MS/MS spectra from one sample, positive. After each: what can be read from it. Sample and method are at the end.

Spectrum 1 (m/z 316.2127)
81.070 5 C6H9+
84.081 5 C5H10N+
102.091 100 C5H12NO+
115.039 4
123.117 23 C9H15+ (loss of C7H15NO5)
128.107 4
316.212 52 C16H30NO5+ (precursor)
Result: Ion C16H30NO5+, likely [M+H]+ of C16H29NO5; structure open. Class: Fatty Acyls. (p = 0.91). Elutes at 1.8 min.
Structure candidates for C16H29NO5 [M+H]+, most likely first: COC(=O)CCC(=O)OCCN1C(C)(C)CC(O)CC1(C)C (0.11) | CC1(C)CC(OC(=O)CCCC(=O)O)CC(C)(C)N1CCO (in silico) (0.03) | COC(=O)CCC(=O)OC1CC(C)(C)N(CCO)C(C)(C)C1 (in silico) (0.03) | not listed (0.83)

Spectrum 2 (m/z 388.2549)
89.060 100 C4H9O2+ (*CCOCCO)
133.086 63 C6H13O3+ (*CCOCCOCCO)
177.112 17 C8H17O4+ (*CCOCCOCCOCCO)
371.226 23 C16H35O9+ (loss of NH3)
Result: C16H34O9, seen as [M+NH4]+; assigned to Octaethylene glycol, OCCOCCOCCOCCOCCOCCOCCOCCO. (p = 0.91). Elutes at 2.0 min.
Structure candidates for C16H34O9 [M+NH4]+, most likely first: Octaethylene glycol, OCCOCCOCCOCCOCCOCCOCCOCCO (0.91) | not listed (0.09)

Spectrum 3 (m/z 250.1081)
84.081 18 C5H10N+ (loss of C8H6O4)
121.028 100 C7H5O2+ (loss of C6H11NO2)
130.086 61 C6H12NO2+ (loss of C7H4O2)
250.108 3 C13H16NO4+ (precursor)
Result: Ion C13H16NO4+, likely [M+H]+ of C13H15NO4; structure open. (p = 0.98). Elutes at 2.5 min.
Structure candidates for C13H15NO4 [M+H]+, most likely first: 1-(4-hydroxybenzoyl)piperidine-2-carboxylic acid, O=C(O)C1CCCCN1C(=O)c1ccc(O)cc1 (0.12) | 1-(4-hydroxybenzoyl)-2-methylpyrrolidine-2-carboxylic acid, CC1(C(=O)O)CCCN1C(=O)c1ccc(O)cc1 (0.05) | not listed (0.83)

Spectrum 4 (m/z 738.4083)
95.049 26 C6H7O+
97.065 21 C6H9O+
111.080 15 C7H11O+
145.102 10 C11H13+
161.096 20 C11H13O+
189.128 13 C13H17O+
241.160 12 C17H21O+
463.284 42
481.295 100 C30H41O5+
499.304 21
Result: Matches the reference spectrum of Cucurbitacin B 2-O-beta-D-glucoside. Formula C38H56O13, ion [M+NH4]+, structure CC(=O)OC(C)(C)C=CC(=O)C(C)(O)C1C(O)CC2(C)C3CC=C4C(CC(OC5OC(CO)C(O)C(O)C5O)C(=O)C4(C)C)C3(C)C(=O)CC12C. Stereochemistry is not determined. Elutes at 3.7 min.

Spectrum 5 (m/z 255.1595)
95.086 5 C7H11+ (loss of C7H12O4)
109.101 19 C8H13+ (loss of C6H10O4)
125.096 5 C8H13O+ (loss of C6H10O3)
137.096 7 C9H13O+ (loss of C5H10O3)
139.075 14 C8H11O2+ (loss of C6H12O2)
149.133 14 C11H17+ (loss of C3H6O4)
151.148 11 C11H19+ (loss of C3H4O4)
167.143 9 C11H19O+ (loss of C3H4O3)
195.138 100 C12H19O2+ (loss of C2H4O2)
255.159 9 C14H23O4+ (precursor)
Result: Ion formula C14H23O4+; adduct and structure open. (p = 0.99). Elutes at 4.1 min.

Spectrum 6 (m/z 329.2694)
81.070 38 C6H9+
93.070 12 C7H9+
95.086 54 C7H11+
109.101 25 C8H13+
121.101 17 C9H13+
123.117 16 C9H15+
147.117 13 C11H15+ (loss of C8H22O4)
261.222 39 C18H29O+ (loss of CH8O3)
279.232 100 C18H31O2+ (loss of CH6O2)
297.243 15
Result: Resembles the [M+H]+ spectrum of 8-hydroxy-8-(3-octyloxiran-2-yl)octanoic acid (CCCCCCCCC1OC1C(O)CCCCCCC(=O)O, m/z 315.2530); the precursor differs by +CH2. That gives C19H36O4 ([M+H]+). The link is tentative. Elutes at 4.4 min.

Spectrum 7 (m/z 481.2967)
95.049 70 C6H7O+
105.070 12 C8H9+
111.080 23 C7H11O+
145.101 13 C11H13+
147.117 29 C11H15+
161.133 13 C12H17+
171.117 29 C13H15+
189.128 31 C13H17O+
463.285 30 C30H39O4+ (loss of H2O)
481.299 100 C30H41O5+ (precursor)
Result: Ion formula C30H41O5+; adduct and structure open. (p = 1.00). Elutes at 4.4 min.

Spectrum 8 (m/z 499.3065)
95.049 100 C6H7O+
97.065 95 C6H9O+
111.080 88 C7H11O+
123.081 41 C8H11O+
145.101 40 C11H13+
161.096 84 C11H13O+
171.117 42 C13H15+
175.112 40 C12H15O+
189.128 67 C13H17O+
481.294 86 C30H41O5+ (loss of H2O)
Result: Ion formula C30H43O6+; adduct and structure open. Class: Steroids and steroid derivatives. (p = 1.00). Elutes at 4.4 min.

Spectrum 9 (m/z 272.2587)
86.060 7 C4H8NO+ (loss of C12H26O)
100.076 17 C5H10NO+ (loss of C11H24O)
195.138 4
254.248 100 C16H32NO+ (loss of H2O)
272.259 26 C16H34NO2+ (precursor)
Result: Ion C16H34NO2+, likely [M+H]+ of C16H33NO2; structure open. (p = 0.80). Elutes at 4.5 min.
Structure candidates for C16H33NO2 [M+H]+, most likely first: CCCCCCCCCCCCN1CCOC(O)C1 (in silico) (0.11) | not listed (0.89)

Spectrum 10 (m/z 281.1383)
81.034 5 C5H5O+
83.049 10 C5H7O+ (loss of C10H14O4)
85.029 12 C4H5O2+ (loss of C11H16O3)
91.039 5 C3H7O3+ (loss of C12H14O2)
107.086 62 C8H11+ (loss of C7H10O5)
111.044 9 C6H7O2+ (loss of C9H14O3)
119.086 9 C9H11+ (loss of C6H10O5)
129.055 8 C6H9O3+ (loss of C9H12O2)
135.080 100 C9H11O+ (loss of C6H10O4)
147.065 7 C6H11O4+ (loss of C9H10O)
Result: Ion formula C15H21O5+; adduct and structure open. (p = 0.99). Elutes at 4.8 min.
Structure candidates for C15H22O6 [M+H-H2O]+, most likely first: Cc1ccc(C2OC(CO)C(O)C(C(O)CO)O2)cc1C (0.09) | Cc1ccc(C2OCC(O)C(C(O)C(O)CO)O2)c(C)c1 (0.05) | not listed (0.86)

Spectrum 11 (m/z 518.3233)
86.097 19 C5H12N+
104.107 68 C5H14NO+
125.000 8 C2H6O4P+
184.073 100 C5H15NO4P+
500.316 5 C26H47NO6P+ (loss of H2O)
Result: Level 3: LPC 18:3 | C26H48NO7P | [M+H]+. Elutes at 4.9 min.

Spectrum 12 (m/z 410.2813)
200.143 7 C14H18N+
228.139 31 C15H18NO+ (loss of C10H18N2O)
230.191 100 C16H24N+ (loss of C9H12N2O2)
232.206 7 C16H26N+ (loss of C9H10N2O2)
260.164 14 C16H22NO2+ (loss of C9H14N2)
270.185 24 C18H24NO+ (loss of C7H12N2O)
302.211 98 C19H28NO2+ (loss of C6H8N2)
361.228 16 C24H29N2O+ (loss of CH7NO)
378.254 62 C24H32N3O+ (loss of CH4O)
410.281 37 C25H36N3O2+ (precursor)
Result: Level 3: C25H35N3O2 | [M+H]+ | Marineosin a or isomer | COC1CC(c2ccc[nH]2)=NC12OC(C)CC1CCCCCCCc3ccc([nH]3)C12. Elutes at 5.0 min.

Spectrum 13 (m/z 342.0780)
87.080 3
158.976 100 C7H5Cl2+ (loss of C8H13N3O2)
186.222 5
186.971 12 C8H5Cl2O+ (loss of C7H13N3O)
190.966 4 C7H5Cl2O2+ (loss of C8H13N3)
204.983 10 C8H7Cl2O2+ (loss of C7H11N3)
259.030 5 C12H13Cl2O2+ (*C1(c2ccc(Cl)cc2Cl)OCC(CCC)O1)
342.078 87 C15H18Cl2N3O2+ (precursor)
Result: [M+H]+, C15H17Cl2N3O2, CCCC1COC(Cn2cncn2)(c2ccc(Cl)cc2Cl)O1, Propiconazole [level 2]. Elutes at 5.0 min.

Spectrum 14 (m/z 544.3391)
86.097 19 C5H12N+
104.107 75 C5H14NO+
125.000 10 C2H6O4P+
184.073 100 C5H15NO4P+
359.128 4
526.328 6 C28H49NO6P+ (loss of H2O)
544.338 13 C28H51NO7P+ (precursor)
Result: [M+H]+ of LPC 20:4, C28H50NO7P (rule-based lipid annotation). The chain is known only by its carbons and double bonds. Elutes at 5.0 min.

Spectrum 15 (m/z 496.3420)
86.097 18 C5H12N+
104.107 81 C5H14NO+
125.000 8 C2H6O4P+
184.073 100 C5H15NO4P+
217.086 3
478.330 9 C24H49NO6P+ (loss of H2O)
496.339 16 C24H51NO7P+ (precursor)
Result: [M+H]+ of LPC 16:0, C24H50NO7P (rule-based lipid annotation). Elutes at 5.1 min.

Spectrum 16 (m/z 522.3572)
86.097 20 C5H12N+
104.107 78 C5H14NO+
125.000 9 C2H6O4P+
184.073 100 C5H15NO4P+
504.345 7 C26H51NO6P+ (loss of H2O)
522.355 14 C26H53NO7P+ (precursor)
Result: Level 3: LPC 18:1 | C26H52NO7P | [M+H]+. Elutes at 5.2 min.

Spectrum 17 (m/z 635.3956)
95.086 16 C7H11+
119.086 16 C9H11+
145.101 14 C11H13+
147.044 100 C9H7O2+
159.117 14 C12H15+
187.148 25 C14H19+
189.164 19 C14H21+
201.164 28 C15H21+
215.179 16 C16H23+
407.331 23 C29H43O+
Result: Ion C39H55O7+, likely [M+H]+ of C39H54O7; structure open. (p = 0.97). Elutes at 5.2 min.

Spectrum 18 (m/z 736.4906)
79.054 13 C6H7+
81.070 21 C6H9+
93.070 24 C7H9+
95.086 17 C7H11+
105.070 7 C8H9+
107.086 18 C8H11+
121.102 18 C9H13+
135.116 10 C10H15+
164.008 5
595.472 100 C39H63O4+ (loss of C2H8NO4P)
Result: Lipid: PE 36:6 (C41H70NO8P, [M+H]+). Elutes at 5.2 min.

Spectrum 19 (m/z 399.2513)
83.086 27 C6H11+
98.984 19 H4O4P+
101.096 38 C6H13O+ (*CCOCCCC)
125.000 8 C2H6O4P+
143.010 16 C2H8O5P+
199.073 100 C6H16O5P+
243.101 3 C8H20O6P+ (loss of C10H20O)
299.162 37 C12H28O6P+ (*OP(=O)(OCCOCCCC)OCCOCCCC)
399.252 9 C18H40O7P+ (precursor)
Result: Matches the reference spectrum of Tri(butoxyethyl)phosphate. Formula C18H39O7P, ion [M+H]+, structure CCCCOCCOP(=O)(OCCOCCCC)OCCOCCCC. Elutes at 5.2 min.

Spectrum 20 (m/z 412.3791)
81.070 4 C6H9+
84.081 3
85.065 6 C5H9O+
102.091 17 C5H12NO+
123.117 4 C9H15+
255.232 60 C16H31O2+ (loss of C9H19NO)
272.258 15 C16H34NO2+ (loss of C9H16O)
312.289 82 C19H38NO2+ (loss of C6H12O)
412.379 100 C25H50NO3+ (precursor)
Result: Ion C25H50NO3+, likely [M+H]+ of C25H49NO3; structure open. (p = 0.90). Elutes at 5.3 min.
Structure candidates for C25H49NO3 [M+H]+, most likely first: CCCCCCCCCCCCCC(=O)OCCN1C(C)(C)CC(O)CC1(C)C (in silico) (0.18) | not listed (0.82)

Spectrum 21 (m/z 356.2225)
177.091 14 C11H13O2+ (loss of C11H17NO)
200.071 100 C12H10NO2+ (loss of C10H20O)
214.086 7 C13H12NO2+ (loss of C9H18O)
228.102 7 C14H14NO2+ (loss of C8H16O)
242.118 11 C15H16NO2+ (loss of C7H14O)
268.133 5 C17H18NO2+ (loss of C5H12O)
338.211 10 C22H28NO2+ (loss of H2O)
356.222 88 C22H30NO3+ (precursor)
Result: Ion formula C22H30NO3+; adduct and structure open. Class: Pyridines and derivatives. (p = 1.00). Elutes at 5.3 min.

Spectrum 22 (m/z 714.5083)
79.054 9 C6H7+
81.070 18 C6H9+
83.086 8 C6H11+
85.101 7 C6H13+
93.070 15 C7H9+
95.086 23 C7H11+
107.086 9 C8H11+
109.101 12 C8H13+
121.101 12 C9H13+
573.488 100 C37H65O4+ (loss of C2H8NO4P)
Result: Fragments are those of a phosphatidylethanolamine. Mass fits PE 34:3, C39H72NO8P, as [M+H]+. Elutes at 5.3 min.

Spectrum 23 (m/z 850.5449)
79.054 10 C6H7+
81.070 16 C6H9+
83.086 6 C6H11+
93.070 10 C7H9+
95.086 18 C7H11+
107.086 7 C8H11+
109.101 8 C8H13+
121.101 9 C9H13+
184.073 12
573.488 100 C37H65O4+
Result: Lipid: PI 34:3 (C43H77O13P, [M+NH4]+). Elutes at 5.4 min.

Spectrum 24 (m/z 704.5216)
81.070 22 C6H9+
83.086 9 C6H11+
89.060 25
93.070 6 C7H9+
95.086 22 C7H11+
109.101 12 C8H13+
133.086 19
169.026 8 C4H10O5P+
184.073 8 C5H15NO4P+
575.502 100 C37H67O4+ (loss of CH8NO4P)
Result: Ion formula C38H75NO8P+; adduct and structure open. Class: Glycerophospholipids. (p = 0.94). Elutes at 5.4 min.

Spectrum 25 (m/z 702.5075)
79.054 8 C6H7+
81.070 18 C6H9+
85.101 7 C6H13+
93.070 13 C7H9+
95.086 22 C7H11+
107.085 8 C8H11+
109.101 11 C8H13+
121.101 9 C9H13+
169.026 7 C4H10O5P+
573.488 100 C37H65O4+ (loss of CH8NO4P)
Result: Ion formula C38H73NO8P+; adduct and structure open. (p = 0.99). Elutes at 5.5 min.

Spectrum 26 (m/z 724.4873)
79.054 18 C6H7+
81.070 20 C6H9+
86.096 20 C5H12N+
91.054 17 C7H7+
93.070 32 C7H9+
95.086 29 C7H11+
107.086 24 C8H11+
117.055 24 C5H9O3+
121.101 32 C9H13+
595.473 100
Result: Ion formula C38H72NNaO8P+; adduct and structure open. This ion alone may not settle the call. (p = 0.94). Elutes at 5.8 min.

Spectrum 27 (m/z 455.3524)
95.086 15 C7H11+
107.086 12 C8H11+
109.101 13 C8H13+
121.101 20 C9H13+
149.133 12 C11H17+
167.107 30 C10H15O2+
177.091 11 C11H13O2+
195.102 36 C11H15O3+
251.164 100 C15H23O3+
455.353 23 C30H47O3+ (precursor)
Result: Ion formula C30H47O3+; adduct and structure open. (p = 1.00). Elutes at 6.0 min.
Structure candidates for C30H46O3 [M+H]+, most likely first: CC1=CCCC2(CC(CC(C)C)C3=C(O2)C(C)(C)C(=O)C(C)(C)C3=O)C2CC(C)(C)C2CC1 (0.20) | C=C1CCCC2(C)OC3=C(C(=O)C(C)(C)C(=O)C3(C)C)C(CC(C)C)C2CC2C1CC2(C)C (0.16) | CC(C)CC1C2=C(OC3(C)C=C4C(C(C)C)CCC(C)C4CC13)C(C)(C)C(=O)C(C)(C)C2=O (0.12) | C=C1CCC2C(CC(C)C)C3=C(OC2(C)CCC2C1CC2(C)C)C(C)(C)C(=O)C(C)(C)C3=O (0.07) | not listed (0.45)

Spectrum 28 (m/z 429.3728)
81.070 13 C6H9+
95.086 13 C7H11+
147.117 4 C11H15+
157.101 4 C12H13+
159.117 8 C12H15+
165.091 4 C10H13O2+
175.111 8 C12H15O+
393.353 9 C29H45+ (loss of 2 H2O)
411.362 13 C29H47O+ (loss of H2O)
429.373 100 C29H49O2+ (precursor)
Result: Ion C29H49O2+, likely [M+H]+ of C29H48O2; structure open. (p = 0.97). Elutes at 6.3 min.
Structure candidates for C29H48O2 [M+H]+, most likely first: CCC(CCC(C)C1CCC2C3C(=O)C=C4CC(O)CCC4(C)C3CCC12C)C(C)C (0.44) | CCC(CCC(C)C1CCC2C3C(C=O)=C4CC(O)CCC4(C)C3CCC12C)C(C)C (0.09) | CCC(CCC(C)C1CCC2C3C(=O)C(=O)C4CCCCC4(C)C3CCC12C)C(C)C (0.05) | Stigmastane-3,6-dione, CCC(CCC(C)C1CCC2C3CC(=O)C4CC(=O)CCC4(C)C3CCC12C)C(C)C (0.05) | CCC(O)(CC)CCCC(C)C1CCC2C3=CC=C4CC(O)CCC4(C)C3CCC21C (0.04) | not listed (0.33)

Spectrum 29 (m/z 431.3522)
95.085 7 C7H11+
151.075 21 C9H11O2+
165.055 8 C9H9O3+
167.070 100 C9H11O3+
189.091 7 C12H13O2+
193.086 15 C11H13O3+
203.107 8 C13H15O2+
207.101 15 C12H15O3+
221.117 7 C13H17O3+
431.350 35 C28H47O3+ (precursor)
Result: Ion formula C28H47O3+; adduct and structure open. (p = 0.99). Elutes at 6.6 min.

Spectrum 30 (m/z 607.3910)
327.078 48 C18H16O4P+
383.141 54 C22H24O4P+
439.204 67 C26H32O4P+ (loss of C12H24)
495.266 100 C30H40O4P+ (loss of C8H16)
551.328 28 C34H48O4P+ (loss of C4H8)
607.393 8 C38H56O4P+ (precursor)
Result: Ion C38H56O4P+, likely [M+H]+ of C38H55O4P; structure open. (p = 0.97). Elutes at 6.7 min.
Structure candidates for C38H55O4P [M+H]+, most likely first: CC(C)(C)c1ccc(OP(=O)(Oc2ccc(C(C)(C)C)cc2C(C)(C)C)Oc2ccc(C(C)(C)C)cc2C(C)(C)C)cc1 (in silico) (0.15) | (2-tert-butylphenyl) bis(2,4-ditert-butylphenyl) phosphate, CC(C)(C)c1ccc(OP(=O)(Oc2ccccc2C(C)(C)C)Oc2ccc(C(C)(C)C)cc2C(C)(C)C)c(C(C)(C)C)c1 (0.14) | not listed (0.71)

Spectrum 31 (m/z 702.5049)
79.054 11 C6H7+
81.070 19 C6H9+
83.086 9 C6H11+
93.070 13 C7H9+
95.086 21 C7H11+
107.086 9 C8H11+
109.101 9 C8H13+
121.101 11 C9H13+
169.026 11 C4H10O5P+
573.489 100 C37H65O4+ (loss of CH8NO4P)
Result: Ion formula C38H73NO8P+; adduct and structure open. (p = 0.99). Elutes at 6.9 min.

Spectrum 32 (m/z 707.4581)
93.070 9 C7H9+
95.086 20 C7H11+
107.085 8 C8H11+
134.982 100 CH5NaO4P+
437.341 29
573.483 10
578.519 11
595.469 95
686.276 7
707.468 35 C38H69NaO8P+ (precursor)
Result: Ion C38H69NaO8P+, likely [M+Na]+ of C38H69O8P; structure open. (p = 0.91). Elutes at 7.0 min.
Structure candidates for C38H69O8P [M+Na]+, most likely first: CCC=CCC=CCC=CCCCCCCCC(=O)OC(COC(=O)CCCCCCCCCCCCCCC)COP(=O)(O)OC (0.30) | CCC=CCC=CCC=CCCCCCCCC(=O)OCC(COP(=O)(O)OC)OC(=O)CCCCCCCCCCCCCCC (in silico) (0.04) | CCCCC=CCC=CCCCCCCCC(=O)OC(COC(=O)CCCCCCCC=CCCCCCCC)COP(=O)(O)OC (0.03) | not listed (0.63)

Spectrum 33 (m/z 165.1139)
83.061 67 C4H7N2+ (loss of C4H6N2)
107.060 10 C6H7N2+ (loss of C2H6N2)
122.071 2
123.092 6 C7H11N2+ (loss of CH2N2)
124.076 3
124.087 19 C6H10N3+ (loss of C2H3N)
147.092 3
148.087 58 C8H10N3+ (loss of NH3)
165.114 100 C8H13N4+ (precursor)
Result: Ion formula C8H13N4+; adduct and structure open. (p = 1.00). Elutes at 7.7 min.

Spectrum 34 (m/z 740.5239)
81.070 13 C6H9+
86.097 10 C5H12N+
93.070 7 C7H9+
95.085 8 C7H11+
120.966 8
125.000 8 C2H6O4P+
164.008 9
184.074 100 C5H15NO4P+
551.503 10 C35H67O4+ (loss of C6H8NO4P)
599.501 28 C39H67O4+ (loss of C2H8NO4P)
Result: Ion formula C41H75NO8P+; adduct and structure open. Class: Glycerophospholipids. (p = 1.00). Elutes at 7.7 min.

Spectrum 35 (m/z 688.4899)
81.070 37 C6H9+
95.086 53 C7H11+
107.086 19 C8H11+
109.101 32 C8H13+
121.101 21 C9H13+
135.117 25 C10H15+
547.473 100 C35H63O4+ (loss of C2H8NO4P)
559.473 92 C36H63O4+ (loss of CH8NO4P)
573.488 27
576.505 18
Result: Ion formula C37H71NO8P+; adduct and structure open. (p = 0.98). Elutes at 7.7 min.

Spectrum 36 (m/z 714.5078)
79.055 8 C6H7+
81.070 17 C6H9+
83.086 6 C6H11+
85.101 7 C6H13+
93.070 12 C7H9+
95.086 21 C7H11+
107.086 8 C8H11+
109.101 11 C8H13+
121.101 10 C9H13+
573.488 100 C37H65O4+ (loss of C2H8NO4P)
Result: [M+H]+ of PE 34:3, C39H72NO8P (rule-based lipid annotation). Elutes at 7.7 min.

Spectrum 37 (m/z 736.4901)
79.055 21 C6H7+
81.070 27 C6H9+
93.070 29 C7H9+
95.086 26 C7H11+
107.086 15 C8H11+
120.966 57
121.101 18 C9H13+
164.008 56 C2H8NNaO4P+
304.263 27 C20H34NO+
595.472 100
Result: Ion C39H72NNaO8P+, likely [M+Na]+ of C39H72NO8P; structure open. (p = 0.91). Elutes at 7.7 min.

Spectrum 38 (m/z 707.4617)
79.055 6 C6H7+
81.070 13 C6H9+
93.070 7 C7H9+
95.086 17 C7H11+
109.101 7 C8H13+
134.982 91 CH5NaO4P+
573.483 24
578.520 15
595.470 100
707.458 32 C38H69NaO8P+ (precursor)
Result: Ion C38H69NaO8P+, likely [M+Na]+ of C38H69O8P; structure open. (p = 0.94). Elutes at 7.7 min.
Structure candidates for C38H69O8P [M+Na]+, most likely first: CCC=CCC=CCC=CCCCCCCCC(=O)OC(COC(=O)CCCCCCCCCCCCCCC)COP(=O)(O)OC (0.30) | CCC=CCC=CCC=CCCCCCCCC(=O)OCC(COP(=O)(O)OC)OC(=O)CCCCCCCCCCCCCCC (in silico) (0.04) | CCCCC=CCC=CCCCCCCCC(=O)OC(COC(=O)CCCCCCCC=CCCCCCCC)COP(=O)(O)OC (0.03) | not listed (0.63)

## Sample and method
The study covers: Pseudomonas, Bacillus, Melon
MS platform: Q Exactive
This injection: treatment: Pseudomonas 1606 and 3610 together; material: soil
Project: bacterized plants
Keywords: Bacterized plants
